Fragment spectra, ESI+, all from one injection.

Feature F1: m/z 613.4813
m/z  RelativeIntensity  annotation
55.055  158  C4H7+
67.055  451  C5H7+
69.071  168  C5H9+
79.055  271  C6H7+
81.070  513  C6H9+
83.086  85  C6H11+
91.055  208  C7H7+
93.070  330  C7H9+
95.086  430  C7H11+
97.101  54  C7H13+
105.070  224  C8H9+
107.086  228  C8H11+
109.101  221  C8H13+
117.070  88  C9H9+
119.086  226  C9H11+
121.101  186  C9H13+
123.117  97  C9H15+
131.085  167  C10H11+
133.101  190  C10H13+
135.117  142  C10H15+
143.085  60  C11H11+
145.101  157  C11H13+
147.117  132  C11H15+
149.132  95  C11H17+
157.101  56  C12H13+
159.117  139  C12H15+
161.132  91  C12H17+
171.117  55  C13H15+
173.132  96  C13H17+
187.148  62  C14H19+
259.205  76  C18H27O+
261.221  109  C18H29O+
335.257  162  C21H35O3+
337.274  84  C21H37O3+
595.471  104  C39H63O4+
613.481  999  precursor
Which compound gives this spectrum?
C39H65O5+; most likely C39H64O5 as [M+H]+. No structure assigned. Likely class: Glycerolipids. (p = 0.98). Collision energy 27.5.

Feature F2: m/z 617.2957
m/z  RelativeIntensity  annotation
83.086  66  C6H11+
85.029  83  C4H5O2+
124.076  175  C7H10NO+
136.075  146  C8H10NO+
146.060  79  C9H8NO+
148.075  111  C9H10NO+
164.070  138  C9H10NO2+
166.086  123  C9H12NO2+
176.070  141  C10H10NO2+
204.065  68  C11H10NO3+
237.101  67
238.109  104
239.118  92  C15H15N2O+
251.117  104
263.117  146
265.133  263  C17H17N2O+
271.143  170  C16H19N2O2+
279.112  999  C17H15N2O2+
280.120  79
293.129  64  C18H17N2O2+
297.123  583  C17H17N2O3+
298.131  64
309.123  354  C18H17N2O3+
310.131  198  C18H18N2O3+•
321.123  111  C19H17N2O3+
337.118  584  C19H17N2O4+
338.125  160  C16H20NO7+
339.133  728  C19H19N2O4+
369.144  142  C20H21N2O5+
371.160  345  C20H23N2O5+
460.186  518  C26H26N3O5+
462.202  461  C26H28N3O5+
464.218  112  C26H30N3O5+
494.228  244  C27H32N3O6+
585.270  844  C33H37N4O6+
617.297  82  precursor
Annotation?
C34H41N4O7+; most likely C34H40N4O7 as [M+H]+. No structure assigned. (p = 0.99). Collision energy 27.5.
Candidates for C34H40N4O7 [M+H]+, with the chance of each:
- C=CC1=C(C)C(Cc2[nH]c(C3c4[nH]c(CC5NC(=O)C(C)=C5CC)c(C)c4C(=O)C3C(=O)OC)c(CCC(=O)O)c2C)NC1=O (in silico): 0.18
- not listed: 0.82

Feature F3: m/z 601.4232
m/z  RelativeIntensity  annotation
57.071  276  C4H9+
59.050  108  C3H7O+
67.055  120  C5H7+
71.086  167  C5H11+
79.055  126  C6H7+
81.070  170  C6H9+
85.102  153  C6H13+
91.055  190  C7H7+
93.070  316  C7H9+
95.086  197  C7H11+
105.070  324  C8H9+
107.086  200  C8H11+
109.101  118  C8H13+
117.070  93  C9H9+
119.086  371  C9H11+
121.101  189  C9H13+
123.081  153  C8H11O+
131.086  148  C10H11+
133.101  208  C10H13+
135.080  113  C9H11O+
137.096  119  C9H13O+
143.086  172  C11H11+
145.101  279  C11H13+
147.080  167  C10H11O+
151.075  99  C9H11O2+
157.101  225  C12H13+
159.117  149  C12H15+
163.112  95  C11H15O+
165.091  437  C10H13O2+
171.117  140  C13H15+
183.117  107  C14H15+
203.143  154  C14H19O+
221.153  999  C14H21O2+
353.242  146
521.358  323
601.424  336  precursor
What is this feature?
Composition C40H57O4+; not identified further. Likely class: Prenol lipids. (p = 1.00). Collision energy 27.5.

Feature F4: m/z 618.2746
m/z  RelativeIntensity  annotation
70.066  30
75.045  27
79.055  48  C6H7+
85.029  25
91.055  84  C7H7+
93.034  51  C6H5O+
93.070  37
95.049  31
103.054  62  C8H7+
105.070  221  C8H9+
106.042  83
107.049  35
118.041  58
119.049  31
121.065  144  C8H9O+
123.081  25
125.060  35
133.065  240  C9H9O+
135.044  30
135.080  47  C9H11O+
137.059  86  C8H9O2+
146.081  30
148.052  30
149.060  248  C9H9O2+
150.067  134  C9H10O2+•
151.075  55  C9H11O2+
153.091  60  C9H13O2+
161.059  50  C10H9O2+
165.091  146  C10H13O2+
167.070  132  C9H11O3+
177.054  129  C10H9O3+
181.086  92  C10H13O3+
191.070  30
193.086  629  C11H13O3+
209.081  818  C11H13O4+
211.096  999  C11H15O4+
Annotation?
C28H44NO14+; most likely C28H40O14 as [M+NH4]+. No structure assigned. (p = 1.00). Collision energy 27.5.

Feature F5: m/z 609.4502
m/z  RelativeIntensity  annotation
55.055  128  C4H7+
57.071  68  C4H9+
67.055  204  C5H7+
69.070  123  C5H9+
79.055  137  C6H7+
81.070  206  C6H9+
83.086  58  C6H11+
91.054  104  C7H7+
93.070  142  C7H9+
95.086  190  C7H11+
105.070  121  C8H9+
107.086  97  C8H11+
109.101  74  C8H13+
117.070  62  C9H9+
119.086  93  C9H11+
121.101  71  C9H13+
129.070  91  C10H9+
131.085  110  C10H11+
133.101  91  C10H13+
143.085  124  C11H11+
145.101  119  C11H13+
155.085  108  C12H11+
157.101  116  C12H13+
159.117  73  C12H15+
169.101  126  C13H13+
171.117  96  C13H15+
181.101  74  C14H13+
183.116  97  C14H15+
185.132  71  C14H17+
195.117  66  C15H15+
197.132  91  C15H17+
209.132  71
211.147  56
517.404  103
591.440  122
609.450  999  precursor
Identity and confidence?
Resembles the [M+H]+ spectrum of DG 36:6 (m/z 613.4827); the precursor differs by -H4. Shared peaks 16, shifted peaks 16. Formula C39H60O5, [M+H]+. The scaffold is a hypothesis. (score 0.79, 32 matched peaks). Collision energy 27.5.

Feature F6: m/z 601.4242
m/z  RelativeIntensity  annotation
55.055  434  C4H7+
67.055  346  C5H7+
69.071  250  C5H9+
79.055  370  C6H7+
81.070  640  C6H9+
83.086  469  C6H11+
91.055  659  C7H7+
93.070  793  C7H9+
95.050  216  C6H7O+
95.086  525  C7H11+
105.070  999  C8H9+
107.086  706  C8H11+
109.101  320  C8H13+
117.070  237  C9H9+
119.086  927  C9H11+
121.101  807  C9H13+
131.086  353  C10H11+
133.101  616  C10H13+
143.085  389  C11H11+
145.101  798  C11H13+
157.101  661  C12H13+
159.117  424  C12H15+
167.107  524  C10H15O2+
169.101  311  C13H13+
171.117  353  C13H15+
173.133  336  C13H17+
183.116  344  C14H15+
185.132  228  C14H17+
195.117  253  C15H15+
197.132  414  C15H17+
209.132  354  C16H17+
211.148  246  C16H19+
221.154  316  C14H21O2+
233.153  400
583.413  282  C40H55O3+
601.421  488  precursor
Annotation?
Composition C40H57O4+; not identified further. Likely class: Prenol lipids. (p = 0.99). Collision energy 27.5.

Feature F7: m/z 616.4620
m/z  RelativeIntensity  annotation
57.071  470  C4H9+
59.050  179  C3H7O+
69.071  39
71.086  885  C5H11+
73.066  32
85.102  480  C6H13+
87.044  140  C4H7O2+
89.060  999  C4H9O2+
103.076  62  C5H11O2+
105.070  20
107.071  45  C4H11O3+
117.091  48  C6H13O2+
127.148  68  C9H19+
130.086  65
131.070  50  C6H11O3+
133.086  815  C6H13O3+
167.106  21
175.096  47  C8H15O4+
177.112  375  C8H17O4+
185.190  85  C12H25O+
221.137  89
229.216  68  C14H29O2+
239.148  41
283.176  40  C12H27O7+
309.189  24
327.200  36
371.225  30
397.241  27
415.253  202
455.283  51
599.434  70
616.469  92  precursor
Which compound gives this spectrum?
Composition C30H66NO11+; not identified further. Likely class: Organooxygen compounds. (p = 0.99). Collision energy 27.5.

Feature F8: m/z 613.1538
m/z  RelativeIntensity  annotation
57.034  28
71.050  175  C4H7O+
85.029  181  C4H5O2+
95.049  40  C6H7O+
123.044  260  C7H7O2+
129.055  42  C6H9O3+
137.023  20
165.055  102  C9H9O3+
303.049  999  C15H11O7+
304.053  26
329.065  29
355.043  31
407.076  27
467.097  38
Identity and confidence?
C30H29O14+; most likely C30H28O14 as [M+H]+. No structure assigned. Likely class: Flavonoids. (p = 0.98). Collision energy 27.5.

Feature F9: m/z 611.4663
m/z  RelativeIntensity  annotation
55.055  129  C4H7+
67.055  352  C5H7+
69.071  128  C5H9+
79.055  208  C6H7+
81.070  355  C6H9+
83.086  63  C6H11+
91.055  229  C7H7+
93.070  297  C7H9+
95.086  295  C7H11+
105.070  244  C8H9+
107.086  195  C8H11+
109.101  116  C8H13+
117.070  95  C9H9+
119.086  211  C9H11+
121.101  126  C9H13+
129.070  75  C10H9+
131.085  167  C10H11+
133.101  164  C10H13+
135.117  110  C10H15+
143.085  81  C11H11+
145.101  162  C11H13+
147.117  134  C11H15+
157.101  96  C12H13+
159.117  140  C12H15+
161.132  104  C12H17+
169.101  53  C13H13+
171.116  99  C13H15+
173.132  92  C13H17+
185.132  66  C14H17+
199.148  55  C15H19+
241.196  80  C18H25+
259.205  171  C18H27O+
333.241  107
335.258  213  C21H35O3+
593.454  90
611.466  999  precursor
Best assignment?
Composition C39H63O5+; not identified further. (p = 0.99). Collision energy 27.5.

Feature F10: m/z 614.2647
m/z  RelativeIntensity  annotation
55.019  24
57.034  48  C3H5O+
70.066  67
72.081  28
75.045  32
79.055  48  C6H7+
81.034  57  C5H5O+
84.081  28
85.029  57  C4H5O2+
86.097  33
91.055  284  C7H7+
93.055  82  C3H9O3+
93.070  212  C7H9+
95.013  22
95.050  27
95.086  41  C7H11+
105.070  75  C8H9+
109.065  22
117.070  68  C9H9+
119.086  999  C9H11+
121.101  48  C9H13+
129.070  30
135.080  81  C9H11O+
137.060  31
137.096  40  C9H13O+
141.018  53  C6H5O4+
147.080  542  C10H11O+
165.091  199  C10H13O2+
221.117  46  C13H17O3+
227.128  27
239.127  404  C13H19O4+
251.075  29
257.138  217  C13H21O5+
258.144  36
397.149  36
415.159  50
What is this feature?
Precursor ion composition C25H44NO16+; no structure assigned. Collision energy 27.5.

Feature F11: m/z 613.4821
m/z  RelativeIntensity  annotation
55.055  125  C4H7+
57.034  46  C3H5O+
67.055  402  C5H7+
69.071  133  C5H9+
79.055  235  C6H7+
81.071  416  C6H9+
83.086  67  C6H11+
91.055  179  C7H7+
93.070  285  C7H9+
95.086  360  C7H11+
105.070  193  C8H9+
107.086  188  C8H11+
109.101  174  C8H13+
117.070  78  C9H9+
119.086  183  C9H11+
121.101  162  C9H13+
123.117  69  C9H15+
131.086  153  C10H11+
133.101  161  C10H13+
135.117  108  C10H15+
143.085  49  C11H11+
145.101  132  C11H13+
147.117  121  C11H15+
149.132  64  C11H17+
159.117  125  C12H15+
161.132  82  C12H17+
171.117  47  C13H15+
173.132  95  C13H17+
187.148  51  C14H19+
259.205  65  C18H27O+
261.221  71  C18H29O+
333.242  54  C21H33O3+
335.258  128  C21H35O3+
337.274  69  C21H37O3+
595.472  103  C39H63O4+
613.482  999  precursor
Best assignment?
C39H65O5+; most likely C39H64O5 as [M+H]+. No structure assigned. Likely class: Glycerolipids. (p = 0.98). Collision energy 27.5.

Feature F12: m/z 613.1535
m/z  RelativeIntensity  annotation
57.034  47  C3H5O+
71.050  355  C4H7O+
85.029  332  C4H5O2+
95.049  45  C6H7O+
123.044  257  C7H7O2+
129.055  79  C6H9O3+
137.023  69  C7H5O3+
153.018  22
165.055  40  C9H9O3+
229.049  28
257.043  31
303.049  657  C15H11O7+
304.052  24
329.028  34
329.065  26
347.039  48  C16H11O9+
355.044  59
407.076  184  C22H15O8+
449.086  90  C24H17O9+
467.097  999  C24H19O10+
468.101  36
Identity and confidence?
C30H29O14+; most likely C30H28O14 as [M+H]+. No structure assigned. (p = 0.97). Collision energy 27.5.
Candidates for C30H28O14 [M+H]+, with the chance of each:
- CC1OC(Oc2c(-c3ccc4c(c3)OC(c3ccc(O)c(O)c3)C(CO)O4)oc3cc(O)cc(O)c3c2=O)C(O)C(O)C1O (in silico): 0.11
- not listed: 0.89

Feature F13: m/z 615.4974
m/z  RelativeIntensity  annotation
55.055  138  C4H7+
57.034  45  C3H5O+
57.071  54  C4H9+
67.055  358  C5H7+
69.071  198  C5H9+
79.055  197  C6H7+
81.070  410  C6H9+
83.086  99  C6H11+
91.055  126  C7H7+
93.070  270  C7H9+
95.086  385  C7H11+
97.101  75  C7H13+
105.070  144  C8H9+
107.086  176  C8H11+
109.101  154  C8H13+
117.070  53  C9H9+
119.086  157  C9H11+
121.101  148  C9H13+
123.117  72  C9H15+
131.086  83  C10H11+
133.101  119  C10H13+
135.117  109  C10H15+
145.101  99  C11H13+
147.117  96  C11H15+
149.132  51  C11H17+
159.117  75  C12H15+
161.132  73  C12H17+
173.132  66  C13H17+
175.148  40  C13H19+
259.207  34  C18H27O+
261.221  82  C18H29O+
335.258  78  C21H35O3+
337.274  92  C21H37O3+
523.449  35
597.487  108  C39H65O4+
615.497  999  precursor
Identity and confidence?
C39H67O5+; most likely C39H66O5 as [M+H]+. No structure assigned. Likely class: Glycerolipids. (p = 0.96). Collision energy 27.5.

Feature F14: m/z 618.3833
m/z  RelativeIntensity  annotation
67.055  307  C5H7+
69.034  345  C4H5O+
69.071  225  C5H9+
73.029  713  C3H5O2+
81.070  608  C6H9+
85.029  813  C4H5O2+
91.055  211  C7H7+
93.070  349  C7H9+
95.086  852  C7H11+
97.029  621  C5H5O2+
105.070  511  C8H9+
107.086  594  C8H11+
109.101  631  C8H13+
115.039  335  C5H7O3+
119.086  999  C9H11+
121.101  402  C9H13+
123.117  190  C9H15+
127.039  297  C6H7O3+
131.086  189  C10H11+
133.049  346  C5H9O4+
133.101  446  C10H13+
135.117  225  C10H15+
145.049  414  C6H9O4+
145.101  388  C11H13+
147.117  430  C11H15+
159.117  460  C12H15+
161.132  410  C12H17+
163.148  228  C12H19+
173.132  193  C13H17+
187.148  229  C14H19+
189.163  295  C14H21+
201.163  205  C15H21+
215.179  283  C16H23+
259.081  298  C11H15O7+
271.242  969  C20H31+
295.102  285  C11H19O9+
Best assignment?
C31H56NO11+; most likely C31H52O11 as [M+NH4]+. No structure assigned. (p = 0.96). Collision energy 27.5.

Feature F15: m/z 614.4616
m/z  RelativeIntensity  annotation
55.055  250  C4H7+
57.034  185  C3H5O+
57.071  139  C4H9+
67.055  556  C5H7+
69.071  260  C5H9+
71.086  109  C5H11+
79.055  229  C6H7+
81.034  732  C5H5O+
81.070  627  C6H9+
83.086  274  C6H11+
85.102  95  C6H13+
89.060  228
91.055  312  C7H7+
93.070  294  C7H9+
95.049  237  C6H7O+
95.086  437  C7H11+
97.101  107  C7H13+
105.070  227  C8H9+
107.086  203  C8H11+
109.101  196  C8H13+
111.080  104  C7H11O+
119.086  232  C9H11+
121.101  196  C9H13+
123.117  133  C9H15+
129.070  105  C10H9+
131.086  105  C10H11+
133.086  132
133.101  134  C10H13+
147.117  103  C11H15+
157.101  113  C12H13+
193.122  205  C12H17O2+
267.159  999  C15H23O4+
337.273  976  C21H37O3+
415.253  95
529.388  734  C33H53O5+
547.399  309  C33H55O6+
What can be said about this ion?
C34H64NO8+; most likely C34H60O8 as [M+NH4]+. No structure assigned. (p = 0.98). Collision energy 27.5.

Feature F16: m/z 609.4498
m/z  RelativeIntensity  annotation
53.039  69
55.019  66
55.055  202
67.055  509
69.071  286
79.055  458  C6H7+
81.070  663  C6H9+
83.050  67
83.086  79  C6H11+
91.055  548  C7H7+
93.070  559  C7H9+
95.013  89
95.050  129  C6H7O+
95.086  400  C7H11+
97.065  114  C6H9O+
105.070  638  C8H9+
107.049  145  C7H7O+
107.086  239  C8H11+
109.101  126  C8H13+
117.070  152  C9H9+
119.086  348  C9H11+
121.101  164  C9H13+
131.085  245  C10H11+
133.101  343  C10H13+
135.117  114  C10H15+
145.101  170  C11H13+
147.116  156  C11H15+
149.133  82  C11H17+
159.117  121  C12H15+
161.132  68  C12H17+
179.143  159
219.174  112
257.190  78
275.200  999  C18H27O2+
293.210  71
609.450  955  precursor
Annotation?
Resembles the [M+H-H2O]+ spectrum of DG 36:6 (m/z 595.4721); the precursor differs by +O -H2. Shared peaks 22, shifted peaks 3. Ion formula C39H61O5+. Treat the relationship as a lead only. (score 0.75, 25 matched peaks). Collision energy 27.5.

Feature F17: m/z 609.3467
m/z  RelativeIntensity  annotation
55.055  175  C4H7+
67.055  246  C5H7+
69.034  125  C4H5O+
69.071  568  C5H9+
79.055  150  C6H7+
81.070  999  C6H9+
83.086  182  C6H11+
85.029  158  C4H5O2+
85.065  234  C5H9O+
91.054  151  C7H7+
93.070  427  C7H9+
95.086  571  C7H11+
97.065  104  C6H9O+
105.070  414  C8H9+
107.086  377  C8H11+
109.101  423  C8H13+
111.117  117  C8H15+
119.086  196  C9H11+
121.101  460  C9H13+
123.117  856  C9H15+
127.039  106  C6H7O3+
133.101  137  C10H13+
135.117  217  C10H15+
137.132  118  C10H17+
139.111  123  C9H15O+
147.117  295  C11H15+
149.133  170  C11H17+
151.111  139  C10H15O+
153.127  137  C10H17O+
165.127  366  C11H17O+
167.070  125  C9H11O3+
169.122  140  C10H17O2+
271.242  202  C20H31+
277.252  137
289.252  787  C20H33O+
307.262  844  C20H35O2+
Annotation?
Composition C29H53O13+; not identified further. (p = 0.93). Collision energy 27.5.

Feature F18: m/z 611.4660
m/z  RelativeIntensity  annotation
55.055  180  C4H7+
57.034  74  C3H5O+
67.055  428  C5H7+
69.071  163  C5H9+
79.055  332  C6H7+
81.070  430  C6H9+
83.086  75  C6H11+
91.055  289  C7H7+
93.070  388  C7H9+
95.086  359  C7H11+
105.070  320  C8H9+
107.086  230  C8H11+
109.101  163  C8H13+
117.070  141  C9H9+
119.086  284  C9H11+
121.101  179  C9H13+
129.070  76  C10H9+
131.085  231  C10H11+
133.101  245  C10H13+
135.117  153  C10H15+
143.085  99  C11H11+
145.101  209  C11H13+
147.117  205  C11H15+
157.101  127  C12H13+
159.117  166  C12H15+
161.132  120  C12H17+
169.101  75  C13H13+
171.117  114  C13H15+
173.132  109  C13H17+
185.133  108  C14H17+
241.195  95  C18H25+
259.205  173  C18H27O+
333.242  117  C21H33O3+
335.257  215  C21H35O3+
593.454  90
611.466  999  precursor
What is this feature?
Composition C39H63O5+; not identified further. (p = 0.99). Collision energy 27.5.

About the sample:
Source given for the study: Pithecellobium dulce
MS platform: Q Exactive
Title: Reference metabolome of Pithecellobium dulce, several tissues, redundant spectra removed
